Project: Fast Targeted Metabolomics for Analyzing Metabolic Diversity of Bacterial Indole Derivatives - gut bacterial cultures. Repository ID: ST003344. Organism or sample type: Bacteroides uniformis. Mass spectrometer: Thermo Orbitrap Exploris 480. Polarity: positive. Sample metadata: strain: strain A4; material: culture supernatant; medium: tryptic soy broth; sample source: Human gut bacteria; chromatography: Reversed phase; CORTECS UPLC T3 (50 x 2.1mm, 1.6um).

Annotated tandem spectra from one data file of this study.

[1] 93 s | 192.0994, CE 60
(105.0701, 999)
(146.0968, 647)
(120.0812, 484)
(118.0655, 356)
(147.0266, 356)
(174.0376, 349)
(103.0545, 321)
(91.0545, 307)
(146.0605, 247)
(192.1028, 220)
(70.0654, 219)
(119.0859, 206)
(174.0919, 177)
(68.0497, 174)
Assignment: Composition C11H14NO2+; not identified further. Confidence 0.92.
Annotated peaks: 192.1028 = C11H14NO2+ precursor; 174.0919 = C11H12NO+ loss of H2O; 146.0968 = C10H12N+ loss of CH2O2; 146.0605 = C9H8NO+ loss of C2H6O; 120.0812 = C8H10N+ loss of C3H4O2; 119.0859 = C9H11+ loss of C2H3NO2; 118.0655 = C8H8N+ loss of C3H6O2; 105.0701 = C8H9+ loss of C3H5NO2; 103.0545 = C8H7+ loss of C3H7NO2; 91.0545 = C7H7+; 70.0654 = C4H8N+; 68.0497 = C4H6N+

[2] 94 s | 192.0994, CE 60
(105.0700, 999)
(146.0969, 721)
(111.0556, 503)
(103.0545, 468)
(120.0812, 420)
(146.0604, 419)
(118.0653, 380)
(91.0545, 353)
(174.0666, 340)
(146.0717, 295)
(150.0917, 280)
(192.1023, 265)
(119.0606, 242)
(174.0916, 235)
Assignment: Composition C11H14NO2+; not identified further. Confidence 0.92.
Annotated peaks: 192.1023 = C11H14NO2+ precursor; 174.0916 = C11H12NO+ loss of H2O; 150.0917 = C9H12NO+ loss of C2H2O; 146.0969 = C10H12N+ loss of CH2O2; 146.0604 = C9H8NO+ loss of C2H6O; 120.0812 = C8H10N+ loss of C3H4O2; 118.0653 = C8H8N+ loss of C3H6O2; 105.0700 = C8H9+ loss of C3H5NO2; 103.0545 = C8H7+ loss of C3H7NO2; 91.0545 = C7H7+

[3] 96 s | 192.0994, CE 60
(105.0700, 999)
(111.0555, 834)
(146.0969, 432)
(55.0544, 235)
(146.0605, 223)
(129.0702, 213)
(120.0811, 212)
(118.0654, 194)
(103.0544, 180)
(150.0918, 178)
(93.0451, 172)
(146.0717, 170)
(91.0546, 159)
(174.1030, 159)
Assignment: Composition C11H14NO2+; not identified further. Confidence 0.92.
Annotated peaks: 150.0918 = C9H12NO+ loss of C2H2O; 146.0969 = C10H12N+ loss of CH2O2; 146.0605 = C9H8NO+ loss of C2H6O; 129.0702 = C10H9+ loss of CH5NO2; 120.0811 = C8H10N+ loss of C3H4O2; 118.0654 = C8H8N+ loss of C3H6O2; 105.0700 = C8H9+ loss of C3H5NO2; 103.0544 = C8H7+ loss of C3H7NO2; 91.0546 = C7H7+; 55.0544 = C4H7+

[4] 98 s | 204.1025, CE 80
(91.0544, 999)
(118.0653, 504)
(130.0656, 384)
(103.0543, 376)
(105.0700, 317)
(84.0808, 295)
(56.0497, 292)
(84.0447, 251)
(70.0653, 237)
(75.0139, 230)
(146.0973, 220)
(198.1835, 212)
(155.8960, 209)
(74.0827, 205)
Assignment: Composition C12H14NO2+; not identified further. Confidence 0.90.
Annotated peaks: 146.0973 = C10H12N+ loss of C2H2O2; 130.0656 = C9H8N+ loss of C3H6O2; 118.0653 = C8H8N+ loss of C4H6O2; 105.0700 = C8H9+ loss of C4H5NO2; 103.0543 = C8H7+; 91.0544 = C7H7+; 84.0808 = C5H10N+; 84.0447 = C4H6NO+; 70.0653 = C4H8N+; 56.0497 = C3H6N+
